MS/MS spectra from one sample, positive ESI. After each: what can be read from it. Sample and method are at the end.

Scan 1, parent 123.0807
123.081,1.000 [precursor] 107.861,0.015 95.086,0.024 [C7H11+ (loss of CO)] 88.023,0.027 79.055,0.015 [C6H7+ (loss of C2H4O)] 79.018,0.067 [C5H3O+ (loss of C3H8)] 74.936,0.014 67.055,0.018 [C5H7+ (loss of C3H4O)] 56.965,0.027
Which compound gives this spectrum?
C8H11O+; most likely C8H10O as [M+H]+. No structure assigned. Retention time: 313 s.

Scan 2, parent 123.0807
123.081,1.000 [precursor] 95.086,0.034 [C7H11+ (loss of CO)] 93.056,0.019 88.023,0.016 81.070,0.036 [C6H9+ (loss of C2H2O)] 79.018,0.033 [C5H3O+ (loss of C3H8)] 70.013,0.016 67.055,0.025 [C5H7+ (loss of C3H4O)] 56.966,0.013
Best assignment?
C8H11O+; most likely C8H10O as [M+H]+. No structure assigned. Retention time: 318 s.
Possible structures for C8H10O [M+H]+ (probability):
  2-Phenylethanol, OCCc1ccccc1 (0.18)
  bicyclo[3.1.1]hept-2-ene-1-carbaldehyde, O=CC12C=CCC(C1)C2 (0.03)
  none of these (0.79)

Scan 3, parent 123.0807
123.081,1.000 [precursor] 113.865,0.013 95.086,0.028 [C7H11+ (loss of CO)] 88.023,0.025 81.070,0.027 [C6H9+ (loss of C2H2O)] 79.915,0.015 79.018,0.047 [C5H3O+ (loss of C3H8)] 67.054,0.018 [C5H7+ (loss of C3H4O)] 56.977,0.011 54.017,0.012
Which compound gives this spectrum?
C8H11O+; most likely C8H10O as [M+H]+. No structure assigned. Retention time: 329 s.
Possible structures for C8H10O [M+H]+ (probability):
  2-Phenylethanol, OCCc1ccccc1 (0.34)
  3-methylbicyclo[2.2.1]hept-5-en-2-one, CC1C(=O)C2C=CC1C2 (0.05)
  4-Methylbenzyl alcohol, Cc1ccc(CO)cc1 (0.05)
  none of these (0.56)

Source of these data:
Source: Homo sapiens
Instrument: Q Exactive
This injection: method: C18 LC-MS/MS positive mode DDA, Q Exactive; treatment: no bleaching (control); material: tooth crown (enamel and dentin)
Title: phase 3 300 human teeth samples
Keywords: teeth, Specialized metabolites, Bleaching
